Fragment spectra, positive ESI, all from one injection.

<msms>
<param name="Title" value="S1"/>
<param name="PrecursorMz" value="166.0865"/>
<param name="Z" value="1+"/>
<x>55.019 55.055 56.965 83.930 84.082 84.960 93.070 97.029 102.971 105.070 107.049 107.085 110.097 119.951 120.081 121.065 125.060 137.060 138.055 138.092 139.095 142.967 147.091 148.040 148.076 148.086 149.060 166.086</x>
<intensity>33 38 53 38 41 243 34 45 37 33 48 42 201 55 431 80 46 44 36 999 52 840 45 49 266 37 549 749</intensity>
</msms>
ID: Composition C9H12NO2+; not identified further. tR 46 s.
Candidates for C9H11NO2 [M+H]+, with the chance of each: Phenylalanine, NC(Cc1ccccc1)C(=O)O, p=0.26; none of these, p=0.74
Peak assignments: 97.029: C5H5O2+; 107.049: C7H7O+; 107.085: C8H11+; 110.097: C7H12N+; 120.081: C8H10N+; 121.065: C8H9O+; 125.060: C7H9O2+; 137.060: C8H9O2+; 138.092: C8H12NO+; 148.076: C9H10NO+; 149.060: C9H9O2+; 166.086: C9H12NO2+ (precursor)

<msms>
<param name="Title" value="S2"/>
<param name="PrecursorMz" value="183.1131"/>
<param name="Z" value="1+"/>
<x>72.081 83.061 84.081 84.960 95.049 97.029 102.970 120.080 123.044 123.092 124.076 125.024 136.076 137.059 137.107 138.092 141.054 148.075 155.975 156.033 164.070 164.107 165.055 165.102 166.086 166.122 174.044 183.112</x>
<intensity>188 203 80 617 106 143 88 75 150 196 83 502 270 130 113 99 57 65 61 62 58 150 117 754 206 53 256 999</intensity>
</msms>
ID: Composition C9H15N2O2+; not identified further. tR 28 s.
Peak assignments: 72.081: C4H10N+; 83.061: C4H7N2+; 84.081: C5H10N+; 95.049: C6H7O+; 97.029: C5H5O2+; 120.080: C8H10N+; 123.044: C7H7O2+; 123.092: C7H11N2+; 124.076: C7H10NO+; 136.076: C8H10NO+; 137.059: C8H9O2+; 137.107: C8H13N2+; 138.092: C8H12NO+; 148.075: C9H10NO+; 165.102: C9H13N2O+; 166.086: C9H12NO2+; 183.112: C9H15N2O2+ (precursor)

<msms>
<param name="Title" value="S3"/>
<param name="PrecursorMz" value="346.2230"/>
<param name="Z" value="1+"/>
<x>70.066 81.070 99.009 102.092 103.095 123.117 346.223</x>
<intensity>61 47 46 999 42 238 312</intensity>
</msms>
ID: Likely formula C17H31NO6 ([M+H]+, ion C17H32NO6+). tR 57 s.
Candidates for C17H31NO6 [M+H]+, with the chance of each: CC1(C)CC(OC(=O)CCC(=O)OCCO)CC(C)(C)N1CCO (in silico), p=0.16; CC1(C)CC(OCCOC(=O)CCC(=O)O)CC(C)(C)N1CCO (in silico), p=0.05; none of these, p=0.79
Peak assignments: 70.066: C4H8N+; 81.070: C6H9+; 102.092: C5H12NO+; 123.117: C9H15+; 346.223: C17H32NO6+ (precursor)

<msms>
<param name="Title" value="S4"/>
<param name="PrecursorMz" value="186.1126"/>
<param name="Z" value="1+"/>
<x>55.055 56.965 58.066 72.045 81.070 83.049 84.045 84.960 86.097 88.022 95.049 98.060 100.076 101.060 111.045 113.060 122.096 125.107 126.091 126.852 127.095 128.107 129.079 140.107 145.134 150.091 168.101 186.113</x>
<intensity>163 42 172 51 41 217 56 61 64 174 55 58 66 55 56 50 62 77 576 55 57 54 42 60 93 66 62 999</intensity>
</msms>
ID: Composition C9H16NO3+; not identified further. tR 48 s.
Candidates for C9H15NO3 [M+H]+, with the chance of each: 6-(cyclopropylamino)-6-oxohexanoic acid, O=C(O)CCCCC(=O)NC1CC1, p=0.16; none of these, p=0.84
Peak assignments: 55.055: C4H7+; 58.066: C3H8N+; 72.045: C3H6NO+; 81.070: C6H9+; 83.049: C5H7O+; 84.045: C4H6NO+; 86.097: C5H12N+; 95.049: C6H7O+; 98.060: C5H8NO+; 100.076: C5H10NO+; 101.060: C5H9O2+; 111.045: C6H7O2+; 113.060: C6H9O2+; 122.096: C8H12N+; 126.091: C7H12NO+; 128.107: C7H14NO+; 140.107: C8H14NO+; 150.091: C9H12NO+; 168.101: C9H14NO2+; 186.113: C9H16NO3+ (precursor)

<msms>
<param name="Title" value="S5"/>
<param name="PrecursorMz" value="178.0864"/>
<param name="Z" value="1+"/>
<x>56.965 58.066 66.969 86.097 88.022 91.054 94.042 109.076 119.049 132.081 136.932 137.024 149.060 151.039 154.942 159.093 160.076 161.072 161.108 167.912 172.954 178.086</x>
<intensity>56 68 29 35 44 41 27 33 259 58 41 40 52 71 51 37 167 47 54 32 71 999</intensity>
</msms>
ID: Composition C10H12NO2+; not identified further. tR 44 s.
Candidates for C10H11NO2 [M+H]+, with the chance of each: CN1CC23CC1C=CC2=CC(=O)O3, p=0.08; 1,2-Dehydrosalsolinol, CC1=NCCc2cc(O)c(O)cc21, p=0.04; Cc1nc2cc(C)c(CO)cc2o1 (in silico), p=0.03; none of these, p=0.85
Peak assignments: 58.066: C3H8N+; 91.054: C7H7+; 94.042: C6H6O+•; 119.049: C8H7O+; 132.081: C9H10N+; 149.060: C9H9O2+; 160.076: C10H10NO+; 178.086: C10H12NO2+ (precursor)

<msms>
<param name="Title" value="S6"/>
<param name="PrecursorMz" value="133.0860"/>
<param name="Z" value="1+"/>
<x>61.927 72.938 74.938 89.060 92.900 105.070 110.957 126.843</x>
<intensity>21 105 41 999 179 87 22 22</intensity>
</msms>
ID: Likely formula C6H12O3 ([M+H]+, ion C6H13O3+). tR 115 s.
Candidates for C6H12O3 [M+H]+, with the chance of each: Paraldehyde, CC1OC(C)OC(C)O1, p=0.33; 9-Crown-3, C1COCCOCCO1, p=0.19; none of these, p=0.48
Peak assignments: 89.060: C4H9O2+

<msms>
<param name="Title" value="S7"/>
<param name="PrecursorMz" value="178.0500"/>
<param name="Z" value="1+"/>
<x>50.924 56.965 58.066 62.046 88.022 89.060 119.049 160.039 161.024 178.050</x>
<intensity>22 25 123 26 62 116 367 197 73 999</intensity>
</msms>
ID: Composition C9H8NO3+; not identified further. tR 107 s.
Peak assignments: 119.049: C8H7O+; 160.039: C9H6NO2+; 161.024: C9H5O3+; 178.050: C9H8NO3+ (precursor)

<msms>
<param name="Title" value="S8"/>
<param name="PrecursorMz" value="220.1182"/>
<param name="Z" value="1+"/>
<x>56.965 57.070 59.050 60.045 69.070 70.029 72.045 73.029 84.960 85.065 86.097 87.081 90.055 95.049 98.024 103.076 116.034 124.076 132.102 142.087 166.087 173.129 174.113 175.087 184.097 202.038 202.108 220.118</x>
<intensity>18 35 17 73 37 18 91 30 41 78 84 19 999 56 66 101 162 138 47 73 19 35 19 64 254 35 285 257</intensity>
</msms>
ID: [M+H]+ of pantothenic acid (C9H17NO5); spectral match. O=C(NCCC(=O)O)C(O)C(C)(C)CO. (Organooxygen compounds). tR 32 s.
Peak assignments: 57.070: C4H9+; 59.050: C3H7O+; 69.070: C5H9+; 70.029: C3H4NO+; 72.045: C3H6NO+; 73.029: C3H5O2+; 85.065: C5H9O+; 86.097: C5H12N+; 87.081: C5H11O+; 90.055: C3H8NO2+; 95.049: C6H7O+; 98.024: C4H4NO2+; 103.076: C5H11O2+ from *C(O)C(C)(C)CO; 116.034: C4H6NO3+ from *C(=O)NCCC(=O)O; 124.076: C7H10NO+; 142.087: C7H12NO2+; 166.087: C9H12NO2+; 174.113: C8H16NO3+; 184.097: C9H14NO3+; 202.108: C9H16NO4+; 220.118: C9H18NO5+ (precursor)

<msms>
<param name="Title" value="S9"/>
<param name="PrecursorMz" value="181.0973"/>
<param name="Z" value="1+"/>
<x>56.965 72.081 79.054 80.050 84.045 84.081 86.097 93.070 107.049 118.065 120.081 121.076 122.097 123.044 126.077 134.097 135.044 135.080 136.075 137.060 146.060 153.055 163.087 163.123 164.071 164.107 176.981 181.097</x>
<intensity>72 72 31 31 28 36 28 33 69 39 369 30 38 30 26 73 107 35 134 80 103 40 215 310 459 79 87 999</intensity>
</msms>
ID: Composition C9H13N2O2+; not identified further. tR 32 s.
Peak assignments: 72.081: C4H10N+; 79.054: C6H7+; 80.050: C5H6N+; 84.045: C4H6NO+; 84.081: C5H10N+; 93.070: C7H9+; 107.049: C7H7O+; 118.065: C8H8N+; 120.081: C8H10N+; 121.076: C7H9N2+; 122.097: C8H12N+; 123.044: C7H7O2+; 135.044: C8H7O2+; 136.075: C8H10NO+; 137.060: C8H9O2+; 146.060: C9H8NO+; 163.087: C9H11N2O+; 164.071: C9H10NO2+; 181.097: C9H13N2O2+ (precursor)

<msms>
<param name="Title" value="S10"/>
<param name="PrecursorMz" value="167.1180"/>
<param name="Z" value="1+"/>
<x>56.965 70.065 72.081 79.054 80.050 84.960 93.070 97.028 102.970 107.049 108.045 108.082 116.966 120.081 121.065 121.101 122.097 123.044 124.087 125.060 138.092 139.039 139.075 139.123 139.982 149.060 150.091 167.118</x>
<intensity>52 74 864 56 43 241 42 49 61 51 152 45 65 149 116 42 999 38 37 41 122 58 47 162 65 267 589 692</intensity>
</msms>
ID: Composition C9H15N2O+; not identified further. tR 49 s.
Candidates for C9H14N2O [M+H]+, with the chance of each: NCCCCn1cccc1C=O (in silico), p=0.12; NCCCCc1ccc(C=O)[nH]1 (in silico), p=0.04; none of these, p=0.84
Peak assignments: 70.065: C4H8N+; 72.081: C4H10N+; 79.054: C6H7+; 80.050: C5H6N+; 93.070: C7H9+; 107.049: C7H7O+; 108.045: C6H6NO+; 108.082: C7H10N+; 120.081: C8H10N+; 121.065: C8H9O+; 122.097: C8H12N+; 138.092: C8H12NO+; 139.123: C8H15N2+; 150.091: C9H12NO+; 167.118: C9H15N2O+ (precursor)

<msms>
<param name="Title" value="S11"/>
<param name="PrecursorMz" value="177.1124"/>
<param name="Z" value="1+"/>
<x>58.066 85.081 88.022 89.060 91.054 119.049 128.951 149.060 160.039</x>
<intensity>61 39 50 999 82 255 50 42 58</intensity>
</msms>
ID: Composition C8H17O4+; not identified further. tR 113 s.
Peak assignments: 89.060: C4H9O2+; 91.054: C7H7+

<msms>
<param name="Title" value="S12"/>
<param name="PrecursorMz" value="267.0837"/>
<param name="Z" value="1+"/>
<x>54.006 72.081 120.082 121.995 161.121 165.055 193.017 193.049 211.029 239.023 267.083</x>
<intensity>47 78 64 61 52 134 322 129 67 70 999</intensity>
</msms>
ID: No confident match or formula. tR 62 s.

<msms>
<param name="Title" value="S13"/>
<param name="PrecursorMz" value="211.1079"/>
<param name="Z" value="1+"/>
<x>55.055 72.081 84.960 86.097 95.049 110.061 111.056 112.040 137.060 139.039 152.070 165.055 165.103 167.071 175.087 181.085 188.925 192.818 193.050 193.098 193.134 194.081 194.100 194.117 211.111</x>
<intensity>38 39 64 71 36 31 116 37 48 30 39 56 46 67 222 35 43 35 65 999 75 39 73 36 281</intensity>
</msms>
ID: Likely formula C10H14N2O3 ([M+H]+, ion C10H15N2O3+). tR 43 s.
Peak assignments: 86.097: C5H12N+; 111.056: C5H7N2O+; 137.060: C8H9O2+; 165.055: C9H9O3+; 165.103: C9H13N2O+; 167.071: C9H11O3+; 175.087: C10H11N2O+; 193.098: C10H13N2O2+

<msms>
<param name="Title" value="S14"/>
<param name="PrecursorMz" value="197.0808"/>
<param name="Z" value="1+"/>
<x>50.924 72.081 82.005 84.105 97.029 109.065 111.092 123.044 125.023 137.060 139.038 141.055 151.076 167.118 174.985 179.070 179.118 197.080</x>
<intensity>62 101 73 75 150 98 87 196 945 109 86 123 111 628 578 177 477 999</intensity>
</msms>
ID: Composition C10H13O4+; not identified further. tR 71 s.
Peak assignments: 97.029: C5H5O2+; 109.065: C7H9O+; 123.044: C7H7O2+; 125.023: C6H5O3+; 137.060: C8H9O2+; 141.055: C7H9O3+; 151.076: C9H11O2+; 179.070: C10H11O3+; 197.080: C10H13O4+ (precursor)

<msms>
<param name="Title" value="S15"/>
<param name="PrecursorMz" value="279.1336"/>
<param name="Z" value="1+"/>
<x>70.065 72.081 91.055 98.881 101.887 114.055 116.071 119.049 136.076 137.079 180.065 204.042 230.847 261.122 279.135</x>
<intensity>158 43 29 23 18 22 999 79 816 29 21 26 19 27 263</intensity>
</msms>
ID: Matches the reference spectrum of tyrosyl-proline. Formula C14H18N2O4, ion [M+H]+, structure NC(Cc1ccc(O)cc1)C(=O)N1CCCC1C(=O)O. Belongs to Organic acids and derivatives / Carboxylic acids and derivatives. tR 36 s.
Peak assignments: 70.065: C4H8N+ pyrrolinium (proline/pyrrolidine immonium); 91.055: C7H7+ benzyl/tropylium; 114.055: C5H8NO2+ from *N1CCCC1C(=O)O; 116.071: C5H10NO2+ from *N1CCCC1C(=O)O; 119.049: C8H7O+; 136.076: C8H10NO+ tyrosine immonium; 279.135: C14H19N2O4+ (precursor)

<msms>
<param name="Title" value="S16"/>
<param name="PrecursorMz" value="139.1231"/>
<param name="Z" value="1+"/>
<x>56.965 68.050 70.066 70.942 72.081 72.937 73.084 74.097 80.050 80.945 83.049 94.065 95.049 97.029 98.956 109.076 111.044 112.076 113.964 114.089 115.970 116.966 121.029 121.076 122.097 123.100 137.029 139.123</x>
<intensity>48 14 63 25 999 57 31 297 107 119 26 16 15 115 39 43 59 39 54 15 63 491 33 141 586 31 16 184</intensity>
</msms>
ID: Composition C8H15N2+; not identified further. tR 37 s.
Peak assignments: 70.066: C4H8N+; 72.081: C4H10N+; 74.097: C4H12N+; 80.050: C5H6N+; 109.076: C6H9N2+; 122.097: C8H12N+; 139.123: C8H15N2+ (precursor)

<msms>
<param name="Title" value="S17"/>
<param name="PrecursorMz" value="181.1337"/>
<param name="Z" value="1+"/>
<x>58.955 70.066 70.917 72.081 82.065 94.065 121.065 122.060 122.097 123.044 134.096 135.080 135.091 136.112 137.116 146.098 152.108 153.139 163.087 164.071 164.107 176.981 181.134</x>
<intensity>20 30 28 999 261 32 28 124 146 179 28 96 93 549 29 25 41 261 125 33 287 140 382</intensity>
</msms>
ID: Composition C10H17N2O+; not identified further. tR 118 s.
Candidates for C10H16N2O [M+H]+, with the chance of each: Cc1ccc(C=O)n1CCCCN (in silico), p=0.09; 4-(4-aminobutylamino)phenol, NCCCCNc1ccc(O)cc1, p=0.04; none of these, p=0.87
Peak assignments: 72.081: C4H10N+; 82.065: C5H8N+; 122.060: C7H8NO+; 122.097: C8H12N+; 135.080: C9H11O+; 135.091: C8H11N2+; 136.112: C9H14N+; 152.108: C9H14NO+; 153.139: C9H17N2+; 164.107: C10H14NO+; 181.134: C10H17N2O+ (precursor)

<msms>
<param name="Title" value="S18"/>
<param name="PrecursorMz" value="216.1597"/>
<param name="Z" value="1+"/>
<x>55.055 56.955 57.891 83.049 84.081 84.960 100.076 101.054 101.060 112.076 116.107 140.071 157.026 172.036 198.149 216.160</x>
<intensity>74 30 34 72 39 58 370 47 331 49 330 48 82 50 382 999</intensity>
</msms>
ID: Likely formula C11H21NO3 ([M+H]+, ion C11H22NO3+). tR 47 s.
Peak assignments: 55.055: C4H7+; 83.049: C5H7O+; 84.081: C5H10N+; 100.076: C5H10NO+; 101.060: C5H9O2+; 112.076: C6H10NO+; 116.107: C6H14NO+; 198.149: C11H20NO2+; 216.160: C11H22NO3+ (precursor)

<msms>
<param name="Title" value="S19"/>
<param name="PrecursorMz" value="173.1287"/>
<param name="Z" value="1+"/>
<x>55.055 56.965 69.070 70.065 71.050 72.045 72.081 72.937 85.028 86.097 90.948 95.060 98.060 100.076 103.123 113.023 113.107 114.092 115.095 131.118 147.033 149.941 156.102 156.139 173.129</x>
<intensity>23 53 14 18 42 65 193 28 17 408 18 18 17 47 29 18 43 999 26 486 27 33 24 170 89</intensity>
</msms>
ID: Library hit: N-(4-acetamidobutyl)acetamide; C8H16N2O2; [M+H]+; CC(=O)NCCCCNC(C)=O. Compound class: Organic acids and derivatives / Carboxylic acids and derivatives. tR 27 s.
Peak assignments: 69.070: C5H9+; 70.065: C4H8N+; 71.050: C4H7O+; 72.045: C3H6NO+; 72.081: C4H10N+; 86.097: C5H12N+; 98.060: C5H8NO+; 100.076: C5H10NO+ from *CCCNC(C)=O; 103.123: C5H15N2+; 113.107: C6H13N2+; 114.092: C6H12NO+ from *CCCCNC(C)=O; 131.118: C6H15N2O+; 173.129: C8H17N2O2+ (precursor)

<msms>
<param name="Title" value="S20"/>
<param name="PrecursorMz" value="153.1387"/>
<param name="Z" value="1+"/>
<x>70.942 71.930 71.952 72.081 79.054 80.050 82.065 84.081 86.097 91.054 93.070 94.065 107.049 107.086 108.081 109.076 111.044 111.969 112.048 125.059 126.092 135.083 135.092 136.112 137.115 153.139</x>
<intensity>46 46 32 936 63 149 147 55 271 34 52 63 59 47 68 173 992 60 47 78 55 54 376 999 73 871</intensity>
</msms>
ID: Composition C9H17N2+; not identified further. tR 75 s.
Peak assignments: 72.081: C4H10N+; 79.054: C6H7+; 80.050: C5H6N+; 82.065: C5H8N+; 84.081: C5H10N+; 86.097: C5H12N+; 93.070: C7H9+; 94.065: C6H8N+; 107.086: C8H11+; 108.081: C7H10N+; 109.076: C6H9N2+; 136.112: C9H14N+; 153.139: C9H17N2+ (precursor)

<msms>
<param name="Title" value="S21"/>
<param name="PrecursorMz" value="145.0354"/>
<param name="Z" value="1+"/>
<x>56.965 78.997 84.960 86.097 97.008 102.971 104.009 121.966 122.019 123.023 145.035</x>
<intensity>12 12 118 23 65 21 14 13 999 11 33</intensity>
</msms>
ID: Not annotated. tR 69 s.

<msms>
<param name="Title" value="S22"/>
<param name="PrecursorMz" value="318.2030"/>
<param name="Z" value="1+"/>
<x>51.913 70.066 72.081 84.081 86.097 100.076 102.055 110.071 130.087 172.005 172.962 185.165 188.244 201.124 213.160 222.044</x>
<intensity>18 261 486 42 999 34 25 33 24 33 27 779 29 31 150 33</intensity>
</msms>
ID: Likely formula C14H27N3O5 ([M+H]+, ion C14H28N3O5+). Class: Polypeptides. tR 29 s.
Candidates for C14H27N3O5 [M+H]+, with the chance of each: Val-Ile-Ser, CCC(C)C(NC(=O)C(N)C(C)C)C(=O)NC(CO)C(=O)O, p=0.13; Val-Leu-Ser, CC(C)CC(NC(=O)C(N)C(C)C)C(=O)NC(CO)C(=O)O, p=0.06; Ile-Val-Ser, CCC(C)C(N)C(=O)NC(C(=O)NC(CO)C(=O)O)C(C)C, p=0.06; Leu-Val-Ser, CC(C)CC(N)C(=O)NC(C(=O)NC(CO)C(=O)O)C(C)C, p=0.03; none of these, p=0.72
Peak assignments: 70.066: C4H8N+; 72.081: C4H10N+; 84.081: C5H10N+; 86.097: C5H12N+; 185.165: C10H21N2O+; 213.160: C11H21N2O2+

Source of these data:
Species: Homo sapiens
Mass spectrometer: Q Exactive
Sample metadata: extract: 80% methanol; material: saliva; time: 10:00 h
Data set: SEED - Saliva Dataset
Accession: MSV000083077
